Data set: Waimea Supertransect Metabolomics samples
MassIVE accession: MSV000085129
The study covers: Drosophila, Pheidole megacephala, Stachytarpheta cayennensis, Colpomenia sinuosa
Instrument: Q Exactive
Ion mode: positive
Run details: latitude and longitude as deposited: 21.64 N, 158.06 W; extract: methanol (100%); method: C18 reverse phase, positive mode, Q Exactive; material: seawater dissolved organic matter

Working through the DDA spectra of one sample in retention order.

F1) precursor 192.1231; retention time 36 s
75.0642 2
83.0499 8 C5H7O+
84.0450 5 C4H6NO+
84.0814 7 C5H10N+
86.0607 16 C4H8NO+
87.0447 6 C4H7O2+
88.0764 7 C4H10NO+
96.0813 2
98.0606 41 C5H8NO+ (loss of C3H10O3)
98.0970 4
99.0443 2
100.0763 13 C5H10NO+ (loss of C3H8O3)
101.0843 3
102.0555 32 C4H8NO2+ (loss of C4H10O2)
104.1075 4
110.0606 3
111.0445 6 C6H7O2+ (loss of C2H11NO2)
112.0761 6 C6H10NO+ (loss of C2H8O3)
114.0921 3
116.0710 6 C5H10NO2+ (loss of C3H8O2)
118.0868 10 C5H12NO2+ (loss of C3H6O2)
119.0496 24
124.0759 3
132.1024 5 C6H14NO2+ (loss of C2H4O2)
142.0504 3
142.0865 23 C7H12NO2+ (loss of CH6O2)
151.9771 2
156.1382 3
160.0970 100 C7H14NO3+ (loss of CH4O)
174.1129 6 C8H16NO3+ (loss of H2O)
174.1490 7
192.1233 22 C8H18NO4+ precursor
Best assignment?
Composition C8H18NO4+; not identified further. Class: Organooxygen compounds.

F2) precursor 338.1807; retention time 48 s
82.0660 5 C5H8N+
83.0497 7 C5H7O+
84.0450 6 C4H6NO+
84.0814 9 C5H10N+
85.0290 5 C4H5O2+
86.0606 8 C4H8NO+
87.0446 11 C4H7O2+
88.0762 11 C4H10NO+
97.0290 10 C5H5O2+
98.0606 37 C5H8NO+
99.0445 5 C5H7O2+
100.0763 8 C5H10NO+
101.0603 6 C5H9O2+
102.0556 13 C4H8NO2+
112.0761 7 C6H10NO+
116.0712 10 C5H10NO2+
118.0866 39 C5H12NO2+
126.0551 7 C6H8NO2+
126.0920 6 C7H12NO+
127.0398 6 C6H7O3+
128.0708 7 C6H10NO2+
130.0862 26 C6H12NO2+
138.0551 8 C7H8NO2+
142.0866 13 C7H12NO2+
144.0658 5 C6H10NO3+
144.1022 13 C7H14NO2+
146.0814 7 C6H12NO3+
156.0661 6 C7H10NO3+
160.0970 100 C7H14NO3+
163.0613 5 C6H11O5+
174.1123 17 C8H16NO3+
192.1233 6 C8H18NO4+
288.1442 6 C13H22NO6+ (loss of CH6O2)
306.1549 65 C13H24NO7+ (loss of CH4O)
320.1707 6 C14H26NO7+ (loss of H2O)
338.1825 47 C14H28NO8+ precursor
Annotation?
Composition C14H28NO8+; not identified further.

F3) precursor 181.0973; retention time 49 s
93.0703 2
111.9688 2
121.0645 2
121.0764 1
128.9508 2
135.0915 1
139.0868 12 C7H11N2O+ (loss of C2H2O)
140.0706 4 C7H10NO2+ (loss of C2H3N)
163.0868 66 C9H11N2O+ (loss of H2O)
181.0972 100 C9H13N2O2+ precursor
Best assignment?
Composition C9H13N2O2+; not identified further.

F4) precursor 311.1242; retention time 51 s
83.0506 1
83.0567 1
85.0289 2
97.0291 2
99.0448 1
115.0392 1
122.0717 5
123.0553 2 C6H7N2O+
133.0763 8 C8H9N2+
141.1023 1
156.8653 1
159.0561 2 C9H7N2O+
177.0660 43 C9H9N2O2+
293.0782 1
293.1152 4 C14H17N2O5+ (loss of H2O)
293.1517 3
311.1244 100 C14H19N2O6+ precursor
What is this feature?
C14H19N2O6+; most likely C14H18N2O6 as [M+H]+. No structure assigned.

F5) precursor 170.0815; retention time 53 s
82.0658 17 C5H8N+ (loss of C3H4O3)
83.0498 40 C5H7O+ (loss of C3H5NO2)
84.0451 14
84.0815 3
86.0607 13
98.0606 8 C5H8NO+ (loss of C3H4O2)
100.0763 5 C5H10NO+ (loss of C3H2O2)
110.0604 21 C6H8NO+ (loss of C2H4O2)
110.0970 3
111.0445 74 C6H7O2+ (loss of C2H5NO)
124.0760 4
124.1126 10
126.0554 5
128.0709 100 C6H10NO2+ (loss of C2H2O)
128.9714 4
138.0914 12
146.9822 5
152.0707 8 C8H10NO2+ (loss of H2O)
170.0821 8 C8H12NO3+ precursor
Annotation?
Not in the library, but it fragments like 2-Acetamidophenol (CC(=O)Nc1ccccc1O) offset by +18.0106 = +H2O. That gives C8H12NO3+. Suggests water added: a hydrated form, or a less dehydrated ion of the same compound. The link is tentative.

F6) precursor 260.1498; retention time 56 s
82.0657 4 C5H8N+
84.0449 1 C4H6NO+
86.0608 2 C4H8NO+
86.0968 1
87.0448 4 C4H7O2+
88.0761 1
110.0605 2 C6H8NO+
112.0760 4 C6H10NO+
114.0555 1 C5H8NO2+
114.0914 1 C6H12NO+
116.0708 4 C5H10NO2+
128.0711 1 C6H10NO2+
140.0710 1 C7H10NO2+
142.0863 2 C7H12NO2+
143.0944 1
146.0274 1
152.0713 1
156.0654 1
156.1026 1
168.0660 1
170.0807 1
173.1054 1
174.1125 2 C8H16NO3+ (loss of C4H6O2)
182.1173 1 C10H16NO2+ (loss of C2H6O3)
186.1128 2 C9H16NO3+ (loss of C3H6O2)
200.1283 2 C10H18NO3+ (loss of C2H4O2)
201.1318 1
202.1078 10 C9H16NO4+ (loss of C3H6O)
214.0742 1
214.1075 23 C10H16NO4+ (loss of C2H6O)
216.1020 1
236.8072 1
242.1181 1
242.1387 3 C12H20NO4+ (loss of H2O)
245.1259 28
260.1496 100 C12H22NO5+ precursor
What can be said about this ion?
Composition C12H22NO5+; not identified further.

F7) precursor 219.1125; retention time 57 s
84.0448 3
85.0290 3
85.0483 2
95.0497 11 C6H7O+
97.0291 6 C5H5O2+
97.0652 2
99.0446 2
107.0497 10 C7H7O+
109.0291 3
109.0651 3
111.0920 2
113.0600 3
117.0694 2
119.0494 2
121.0650 2
127.0588 3
139.0586 3
139.0754 6 C8H11O2+ (loss of C4H4N2)
141.0749 3
145.0647 3
155.0818 3
160.0758 100 C10H10NO+ (loss of C2H5NO)
162.0914 3
172.0758 23 C11H10NO+ (loss of CH5NO)
172.9421 4
174.0910 2
175.0867 3
183.0857 3
189.1024 77 C11H13N2O+ (loss of CH2O)
190.9543 4
195.9423 4
201.0662 5
201.1037 12 C12H13N2O+ (loss of H2O)
202.0871 6 C12H12NO2+ (loss of NH3)
219.1122 56 C12H15N2O2+ precursor
What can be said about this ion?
Composition C12H15N2O2+; not identified further.

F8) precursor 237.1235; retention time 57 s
107.0497 9 C7H7O+
146.0607 2
160.0758 99 C10H10NO+ (loss of C2H7NO2)
172.0758 21 C11H10NO+ (loss of CH7NO2)
174.0914 3
189.1024 100 C11H13N2O+ (loss of CH4O2)
201.0653 2
201.1025 8 C12H13N2O+ (loss of 2 H2O)
202.0862 7 C12H12NO2+ (loss of H2O + NH3)
213.9225 5
219.0768 5
219.1130 63 C12H15N2O2+ (loss of H2O)
237.1244 34 C12H17N2O3+ precursor
What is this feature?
Composition C12H17N2O3+; not identified further.

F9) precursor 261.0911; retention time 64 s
101.0425 19 C5H9S+
127.0214 4 C6H7OS+
140.0706 4
166.9460 2
172.0428 100 C7H10NO2S+ (loss of C3H7NO2)
194.9408 6
198.0588 3
215.0848 4 C9H15N2O2S+ (loss of CH2O2)
237.9087 5
244.0641 6 C10H14NO4S+ (loss of NH3)
261.0927 19 C10H17N2O4S+ precursor
Best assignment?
C10H17N2O4S+; most likely C10H16N2O4S as [M+H]+. No structure assigned.

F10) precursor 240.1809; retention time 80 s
85.0293 3
87.0448 2
89.0603 46 C4H9O2+
98.0970 11
99.0447 3
107.0711 5 C4H11O3+
133.0861 30
151.0971 5 C6H15O4+ (loss of C4H11NO)
153.0553 3
155.0708 2
177.0551 2
177.1129 6 C8H17O4+ (loss of C2H9NO)
180.1035 2
195.1229 100 C8H19O5+ (loss of C2H7N)
204.0286 4
222.0405 6
222.0771 5
222.1142 5
222.1496 3
What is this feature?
C10H26NO5+; most likely C10H22O5 as [M+NH4]+. No structure assigned.
Possible structures for C10H22O5 [M+NH4]+ (probability): 3,6,9,12-Tetraoxatetradecan-1-ol, CCOCCOCCOCCOCCO 43%; something else 57%

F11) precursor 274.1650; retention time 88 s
82.0658 2 C5H8N+
100.0762 1
101.0602 26 C5H9O2+
110.0604 1
112.0760 7 C6H10NO+
128.0708 4 C6H10NO2+
142.0866 1 C7H12NO2+
143.0942 3
156.1025 1
228.1232 14 C11H18NO4+ (loss of C2H6O)
256.1549 1
259.1416 25
274.1651 100 C13H24NO5+ precursor
Which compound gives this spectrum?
Formula C13H23NO5 ([M+H]+), rings plus double bonds: 3. No structure assigned.

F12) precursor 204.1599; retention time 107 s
81.0702 2 C6H9+
83.0496 2 C5H7O+
83.0862 25 C6H11+
84.0448 1 C4H6NO+
85.0291 2 C4H5O2+
87.0447 1 C4H7O2+
88.0398 5 C3H6NO2+
95.0497 1 C6H7O+
95.0860 1 C7H11+
99.0438 2 C5H7O2+
102.0553 2 C4H8NO2+
109.0651 5 C7H9O+ (loss of C3H13NO2)
111.0809 20 C7H11O+ (loss of C3H11NO2)
112.0760 11 C6H10NO+ (loss of C4H12O2)
116.0315 1
123.0806 2 C8H11O+ (loss of C2H11NO2)
126.0550 1
126.1282 2 C8H16N+ (loss of C2H6O3)
127.0395 2
127.0755 3 C7H11O2+ (loss of C3H11NO)
129.0550 2
138.0551 2
143.1067 10 C8H15O2+ (loss of C2H7NO)
144.0656 3
144.1385 4 C8H18NO+ (loss of C2H4O2)
154.0506 1
154.0863 5
154.1227 27 C9H16NO+ (loss of CH6O2)
169.0863 5
172.0600 3
172.1335 9 C9H18NO2+ (loss of CH4O)
186.0550 2
186.1142 2
186.1492 4 C10H20NO2+ (loss of H2O)
187.0863 3
204.1596 100 C10H22NO3+ precursor
What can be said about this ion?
Composition C10H22NO3+; not identified further.

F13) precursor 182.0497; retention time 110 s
98.0606 1
105.9352 1
107.0358 1 C4H3N4+ (loss of C2H5NS)
112.9672 1
122.0604 1
134.0464 11 C5H4N5+ (loss of CH4S)
135.0305 1
136.0759 2
140.0710 3
152.0571 3
154.0502 1
154.0865 3
163.9408 1
164.0710 2
164.1077 1
165.0231 5 C6H5N4S+ (loss of NH3)
167.0258 1
182.0498 100 C6H8N5S+ precursor
What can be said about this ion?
C6H8N5S+; most likely C6H7N5S as [M+H]+. No structure assigned.
Possible structures for C6H7N5S [M+H]+ (probability): 6-Methylthioguanine, CSc1nc(N)nc2[nH]cnc12 36%; 2-methylsulfanyl-7H-purin-6-amine, CSc1nc(N)c2[nH]cnc2n1 8%; something else 56%

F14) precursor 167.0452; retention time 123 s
84.9604 69
94.0294 4
102.9708 9
104.0137 5
112.0398 3
121.0398 2
122.0238 2
125.9866 3
140.0344 100 C6H6NO3+ (loss of HCN)
143.9970 3
167.0453 78 C7H7N2O3+ precursor
Best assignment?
C7H7N2O3+; most likely C7H6N2O3 as [M+H]+. No structure assigned.
Possible structures for C7H6N2O3 [M+H]+ (probability): 6-carbamoylpyridine-2-carboxylic acid, NC(=O)c1cccc(C(=O)O)n1 12%; 2-carbamoylpyridine-4-carboxylic acid, NC(=O)c1cc(C(=O)O)ccn1 8%; something else 80%

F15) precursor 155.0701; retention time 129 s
81.0705 3
85.0653 5 C5H9O+ (loss of C3H2O2)
95.0497 100 C6H7O+ (loss of C2H4O2)
97.0654 3
99.0810 19 C6H11O+ (loss of C2O2)
109.0653 6 C7H9O+ (loss of CH2O2)
113.0714 2
113.9640 4
127.0756 54 C7H11O2+ (loss of CO)
137.0237 10
155.0706 11 C8H11O3+ precursor
Annotation?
Composition C8H11O3+; not identified further.

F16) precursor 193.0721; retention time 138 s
79.0297 1 C4H3N2+
81.0454 3 C4H5N2+
105.0703 1
119.0497 1
120.0543 1
122.0716 2 C6H8N3+ (loss of C2HNO2)
124.0875 1
140.0818 7
147.0441 1
148.0508 1 C7H6N3O+ (loss of CH3NO)
166.0613 15 C7H8N3O2+ (loss of HCN)
168.0772 1
193.0723 100 C8H9N4O2+ precursor
Best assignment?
Composition C8H9N4O2+; not identified further.
Possible structures for C8H8N4O2 [M+H]+ (probability): 6,7-dimethyl-1H-pteridine-2,4-dione, Cc1nc2[nH]c(=O)[nH]c(=O)c2nc1C 23%; 7,8-dimethylpteridine-2,4-dione, Cc1cnc2c(=O)[nH]c(=O)nc-2n1C 16%; 1,6-dimethylpteridine-2,4-dione, Cc1cnc2c(n1)c(=O)[nH]c(=O)n2C 3%; Cc1cn(C)c2nc(=O)[nH]c(=O)c-2n1 (in silico) 3%; something else 55%

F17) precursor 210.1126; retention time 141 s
87.0444 3
99.0445 3
101.0602 23 C5H9O2+
121.0652 3
122.0603 5 C7H8NO+ (loss of C4H8O2)
136.0763 2
137.0600 42 C8H9O2+ (loss of C3H7NO)
143.0704 2
149.0964 2
150.0546 3
150.0916 7 C9H12NO+ (loss of C2H4O2)
161.0813 2
164.0704 3
164.1072 55 C10H14NO+ (loss of CH2O2)
178.0857 16
192.0662 4
192.1021 100 C11H14NO2+ (loss of H2O)
193.0864 12 C11H13O3+ (loss of NH3)
210.1127 60 C11H16NO3+ precursor
What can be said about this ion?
C11H16NO3+; most likely C11H15NO3 as [M+H]+. No structure assigned.

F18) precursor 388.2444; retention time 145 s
84.0815 1
87.0446 1
100.0399 5 C4H6NO2+
112.0393 1
115.0394 15 C5H7O3+
116.0713 1
125.0600 2 C7H9O2+
126.0913 1
126.1280 9 C8H16N+
144.0658 1
154.0864 27 C8H12NO2+
185.1285 1
186.1127 31 C9H16NO3+
203.1394 2 C9H19N2O3+
225.1600 2 C12H21N2O2+
243.1712 2 C12H23N2O3+
257.1862 20 C13H25N2O3+
274.2133 1
289.0730 1
289.1059 1
307.0459 1
307.0827 1
311.0737 1
325.0925 1
335.0762 1
335.1130 1
338.2075 1
353.0865 2
353.1247 1
356.2183 4 C17H30N3O5+ (loss of CH4O)
388.2449 100 C18H34N3O6+ precursor
Best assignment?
Composition C18H34N3O6+; not identified further. Class: Carboxylic acids and derivatives.
